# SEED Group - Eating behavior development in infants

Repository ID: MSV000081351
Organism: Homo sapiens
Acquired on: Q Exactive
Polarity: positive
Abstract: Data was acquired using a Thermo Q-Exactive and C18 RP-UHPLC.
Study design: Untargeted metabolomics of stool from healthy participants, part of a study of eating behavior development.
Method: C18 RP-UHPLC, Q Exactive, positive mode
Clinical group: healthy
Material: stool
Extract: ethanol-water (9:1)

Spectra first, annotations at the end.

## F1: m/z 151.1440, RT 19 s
56.0499:48[C3H6N+ (C3H13NO2 lost)] 57.0533:5 61.0110:18 74.0602:4[C3H8NO+ (C3H11NO lost)] 76.0758:100[C3H10NO+ (C3H9NO lost)] 87.0263:6 100.0242:5 102.0549:15 104.0527:46 105.0565:7 106.0485:7 128.0191:10 133.0317:31 134.0352:6 135.0275:5
## F2: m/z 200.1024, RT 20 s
70.0662:17 72.0819:6 82.0652:5[C5H8N+] 84.0808:6[C5H10N+] 86.0601:7[C4H8NO+] 86.0965:6[C5H12N+] 87.0441:25[C4H7O2+] 108.0443:26[C6H6NO+ (C2H8N2O2 lost)] 111.0553:5[C5H7N2O+ (C3H7NO2 lost)] 112.0756:9[C6H10NO+ (C2H4N2O2 lost)] 114.0662:14[C4H8N3O+ (C4H6O2 lost)] 124.0757:6[C7H10NO+ (CH4N2O2 lost)] 126.0549:77[C6H8NO2+ (C2H6N2O lost)] 128.0705:17[C6H10NO2+ (C2H4N2O lost)] 130.0862:5[C6H12NO2+ (C2H2N2O lost)] 136.0757:10 136.0870:7[C7H10N3+ (CH2O2 + H2O lost)] 137.0708:7[C7H9N2O+ (CH5NO2 lost)] 152.0706:4 154.0974:100[C7H12N3O+ (CH2O2 lost)] 154.1226:7 155.0812:4[C7H11N2O2+ (CH3NO lost)] 164.0704:6 181.0729:5 181.1075:10 182.0928:95[C8H12N3O2+ (H2O lost)] 182.1153:6 200.1015:90[precursor]
## F3: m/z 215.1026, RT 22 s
55.0547:9[C4H7+] 61.0288:4[C2H5O2+] 70.0654:86[C4H8N+] 72.0810:32[C4H10N+] 82.0652:46[C5H8N+] 84.0808:9[C5H10N+] 86.0601:4[C4H8NO+] 86.0965:6[C5H12N+] 87.0441:14[C4H7O2+] 100.0756:6[C5H10NO+] 101.0597:9[C5H9O2+] 106.0651:4[C7H8N+] 107.0603:10[C6H7N2+] 114.0662:7 115.0501:5[C4H7N2O2+] 116.0706:59[C5H10NO2+ (C4H5NO2 lost)] 125.0708:6[C6H9N2O+ (C3H6O3 lost)] 126.0912:7[C7H12NO+ (C2H3NO3 lost)] 129.1021:11[C6H13N2O+ (C3H2O3 lost)] 133.0759:31 134.0600:8[C8H8NO+ (CH7NO3 lost)] 137.0708:43[C7H9N2O+ (C2H6O3 lost)] 144.1017:7[C7H14NO2+ (C2HNO2 lost)] 149.0708:8[C8H9N2O+ (CH6O3 lost)] 151.0864:16[C8H11N2O+ (CH2O2 + H2O lost)] 152.0705:9[C8H10NO2+ (CH5NO2 lost)] 153.0656:7[C7H9N2O2+ (C2H6O2 lost)] 161.0709:41[C9H9N2O+ (3 H2O lost)] 167.0814:7[C8H11N2O2+ (CH4O2 lost)] 168.1131:7 169.1334:5 179.0814:83[C9H11N2O2+ (2 H2O lost)] 196.1089:23 197.0921:76[C9H13N2O3+ (H2O lost)] 197.1289:5 215.1028:100[precursor]
## F4: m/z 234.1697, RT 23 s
55.0547:7[C4H7+] 74.0602:3[C3H8NO+] 83.0491:4[C5H7O+] 84.0808:3[C5H10N+] 86.0964:69[C5H12N+] 87.0997:7 98.0964:21[C6H12N+] 101.0596:17[C5H9O2+] 116.1069:23[C6H14NO+] 120.0654:3[C4H10NO3+] 134.1174:9[C6H16NO2+] 140.1068:4[C8H14NO+ (C3H10O3 lost)] 188.1279:5[C9H18NO3+ (C2H6O lost)] 207.0538:4 216.1595:35[C11H22NO3+ (H2O lost)] 234.1698:100[precursor]
## F5: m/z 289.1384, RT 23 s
70.0654:9[C4H8N+] 72.0810:8[C4H10N+] 84.0808:9[C5H10N+] 86.0965:23[C5H12N+] 87.0441:4[C4H7O2+] 98.0600:3[C5H8NO+] 100.0757:8[C5H10NO+] 115.0866:4[C5H11N2O+] 116.0705:9[C5H10NO2+] 126.0547:3[C6H8NO2+] 129.1021:4[C6H13N2O+] 130.0862:4[C6H12NO2+] 132.1018:17[C6H14NO2+] 133.0762:3 140.0708:4[C7H10NO2+] 142.1228:3[C8H16NO+] 144.1016:3[C7H14NO2+] 146.0925:7 147.0921:3[C9H11N2+] 157.0970:4[C7H13N2O2+] 158.0812:9[C7H12NO3+] 158.0929:3 163.0864:5[C9H11N2O+] 174.0387:4[C6H8NO5+] 175.0866:16[C10H11N2O+] 181.0969:4[C9H13N2O2+] 189.1021:9[C11H13N2O+] 193.0972:6[C10H13N2O2+ (C2H8O4 lost)] 205.0971:4[C11H13N2O2+ (CH8O4 lost)] 211.1080:5[C10H15N2O3+ (C2H6O3 lost)] 217.0974:16[C12H13N2O2+ (H8O4 lost)] 225.1233:7[C11H17N2O3+ (CH2O2 + H2O lost)] 235.1075:10[C12H15N2O3+ (3 H2O lost)] 253.1180:10[C12H17N2O4+ (2 H2O lost)] 271.1291:24[C12H19N2O5+ (H2O lost)] 289.1397:100[precursor]
## F6: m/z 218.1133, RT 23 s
55.0547:5[C4H7+] 70.0654:7[C4H8N+] 72.0810:100[C4H10N+] 73.0843:6 74.0602:40[C3H8NO+] 84.0808:10[C5H10N+] 86.0600:8[C4H8NO+] 86.0964:10[C5H12N+] 87.0440:21[C4H7O2+] 90.0549:16[C3H8NO2+] 104.0705:11[C4H10NO2+] 116.0705:11[C5H10NO2+] 118.0861:15[C5H12NO2+] 173.1282:9 191.0763:7 218.1136:57[precursor]
## F7: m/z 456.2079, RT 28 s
69.0337:9[C4H5O+] 74.0602:5[C3H8NO+] 81.0337:5[C5H5O+] 85.0284:48[C4H5O2+] 86.0965:86[C5H12N+] 88.0393:7[C3H6NO2+] 97.0284:18[C5H5O2+] 99.0439:5[C5H7O2+] 109.0283:5[C6H5O2+] 118.0499:8[C4H8NO3+] 120.0807:27[C8H10N+] 127.0389:17[C6H7O3+] 128.1069:47[C7H14NO+] 132.1018:100[C6H14NO2+] 145.0495:10[C6H9O4+] 157.1337:8 163.0276:8 166.0862:24[C9H12NO2+] 174.1124:64[C8H16NO3+] 177.0435:6 198.1125:5[C10H16NO3+] 203.1390:26 207.0538:10 210.1124:15[C11H16NO3+] 212.1281:12[C11H18NO3+] 221.0699:6 230.1386:29[C11H20NO4+] 233.0695:29 248.1488:5[C11H22NO5+] 251.0800:16 258.1333:51[C12H20NO5+] 276.1435:53[C12H22NO6+] 291.0744:34 293.0904:11 294.1541:12[C12H24NO7+] 438.1984:5[C18H32NO11+ (H2O lost)]
## F8: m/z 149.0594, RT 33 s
55.0183:5[C3H3O+ (C6H6O lost)] 56.0499:4 56.9652:15 79.0544:38[C6H7+ (C3H2O2 lost)] 84.0445:4 93.0699:10[C7H9+ (C2O2 lost)] 95.0491:10[C6H7O+ (C3H2O lost)] 103.0542:100[C8H7+ (CH2O2 lost)] 104.0527:4 105.0333:10[C7H5O+ (C2H4O lost)] 105.0387:5 105.9629:8 107.0491:54[C7H7O+ (C2H2O lost)] 121.0647:8[C8H9O+ (CO lost)] 131.0491:11[C9H7O+ (H2O lost)] 149.0597:20[precursor]
## F9: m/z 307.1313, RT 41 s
56.0499:62[C3H6N+] 57.0703:15[C4H9+] 70.0654:8[C4H8N+] 72.0810:15[C4H10N+] 84.0808:10[C5H10N+] 85.0648:12[C5H9O+] 86.0964:16[C5H12N+] 88.0216:14[C3H6NS+] 100.0756:20 102.0550:9 129.1021:16[C6H13N2O+] 130.0654:10[C9H8N+] 130.0862:20[C6H12NO2+] 132.0808:13[C9H10N+] 134.0269:100[C4H8NO2S+] 136.0425:8[C4H10NO2S+] 146.0601:25 148.0967:12 150.0580:9[C5H12NO2S+] 158.1176:14 159.0917:29[C10H11N2+] 160.0425:14[C6H10NO2S+] 172.0964:11[C8H14NO3+] 183.0442:17 186.1125:30[C9H16NO3+] 216.9819:17 219.9690:17 222.0061:8 223.0748:59[C7H15N2O4S+ (C5H8O lost)] 236.9721:14 249.0423:16 260.9720:11 261.1204:12 261.9803:12 289.1183:20 307.1294:48[precursor]
## F10: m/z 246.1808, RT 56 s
56.9652:6 70.0654:6[C4H8N+] 72.0809:6[C4H10N+] 84.0808:100[C5H10N+] 86.0965:13[C5H12N+] 101.1073:4[C5H13N2+] 116.0705:4[C5H10NO2+] 129.1022:24[C6H13N2O+] 130.0864:5[C6H12NO2+] 147.1127:14[C6H15N2O2+ (C5H9NO lost)] 182.0632:9 188.0707:5 194.9993:6 201.1024:8 210.0580:4 228.0693:14 229.1545:17[C11H21N2O3+ (NH3 lost)] 246.1812:24[precursor]
## F11: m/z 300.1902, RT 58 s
59.0497:7[C3H7O+] 69.0702:5[C5H9+] 70.0654:58[C4H8N+] 71.0494:8[C4H7O+] 72.0809:13[C4H10N+] 84.0808:16[C5H10N+] 86.0965:31[C5H12N+] 87.0441:40[C4H7O2+] 89.0597:100 90.0631:9 103.0390:37[C4H7O3+] 104.0423:12 105.0431:9 114.0663:10[C4H8N3O+] 116.0707:16[C5H10NO2+] 126.0908:8[C7H12NO+] 131.0702:9[C6H11O3+] 133.0858:49 134.0892:8 136.0616:17 141.1022:21[C7H13N2O+] 142.0862:7[C7H12NO2+] 154.0860:6[C8H12NO2+] 158.1178:23[C8H16NO2+] 169.0972:14[C8H13N2O2+] 177.1126:16 183.1491:6[C10H19N2O+] 187.1075:31[C8H15N2O3+] 208.1261:7 229.1549:30[C11H21N2O3+ (C3H5NO lost)] 230.9297:6 248.9401:18 254.1310:11 258.9890:5 283.1749:27 300.1903:11[precursor]
## F12: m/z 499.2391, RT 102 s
57.0340:7[C3H5O+] 59.0497:9[C3H7O+] 85.0285:33[C4H5O2+] 87.0440:6[C4H7O2+] 97.0284:7[C5H5O2+] 101.0597:34[C5H9O2+] 113.0597:7[C6H9O2+] 143.0703:100[C7H11O3+] 161.0805:19[C7H13O4+] 167.0701:7[C9H11O3+] 185.0807:16[C9H13O4+] 261.1319:5[C12H21O6+]

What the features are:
F1 (151.1440): Composition C6H19N2O2+; not identified further.
F2 (200.1024): Ion formula probably C8H14N3O3+.
Chance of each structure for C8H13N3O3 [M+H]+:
- 2-(2-hydroxyethylamino)-3-(1H-imidazol-5-yl)propanoic acid, O=C(O)C(Cc1cnc[nH]1)NCCO 11%
- 4-(2-imino-3-methyl-5-oxoimidazolidin-1-yl)butanoic acid, CN1CC(=O)N(CCCC(=O)O)C1=N 8%
- something else 81%
F3 (215.1026): Composition C9H15N2O4+; not identified further.
F4 (234.1697): Ion C11H24NO4+, likely [M+H]+ of C11H23NO4; structure open.
F5 (289.1384): Ion C12H21N2O6+, likely [M+H]+ of C12H20N2O6; structure open. Likely class: Diazines.
Chance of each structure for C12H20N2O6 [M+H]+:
- 4-[6-(2,3,4-trihydroxybutyl)pyrazin-2-yl]butane-1,2,3-triol, OCC(O)C(O)Cc1cncc(CC(O)C(O)CO)n1 8%
- 4-[5-(2,3,4-trihydroxybutyl)pyrazin-2-yl]butane-1,2,3-triol, OCC(O)C(O)Cc1cnc(CC(O)C(O)CO)cn1 (in silico) 5%
- 1-[5-(3,4-dihydroxybutyl)pyrazin-2-yl]butane-1,2,3,4-tetrol, OCC(O)CCc1cnc(C(O)C(O)C(O)CO)cn1 5%
- something else 82%
F6 (218.1133): Ion C8H16N3O4+, likely [M+H]+ of C8H15N3O4; structure open.
F7 (456.2079): Ion C18H34NO12+, likely [M+H]+ of C18H33NO12; structure open.
Chance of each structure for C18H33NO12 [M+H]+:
- CC(C)CC(NC1OC(CO)C(OC2OC(CO)C(O)C(O)C2O)C(O)C1O)C(=O)O 16%
- something else 84%
F8 (149.0594): Ion C9H9O2+, likely [M+H]+ of C9H8O2; structure open.
F9 (307.1313): C12H22N2O5S, [M+H]+: CCCCC(=O)NC(CCSCC(N)C(=O)O)C(=O)O or an isomer (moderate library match).
F10 (246.1808): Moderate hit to Lysylvaline, CC(C)C(NC(=O)C(N)CCCCN)C(=O)O; C11H23N3O3 as [M+H]+. The formula is firmer than the structure.
F11 (300.1902): Ion C14H26N3O4+, likely [M+H]+ of C14H25N3O4; structure open.
Chance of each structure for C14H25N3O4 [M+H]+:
- Ala-Pro-Ile, CCC(C)C(NC(=O)C1CCCN1C(=O)C(C)N)C(=O)O 12%
- Ala-Pro-Leu, CC(C)CC(NC(=O)C1CCCN1C(=O)C(C)N)C(=O)O 4%
- something else 84%
F12 (499.2391): Composition C21H39O13+; not identified further.
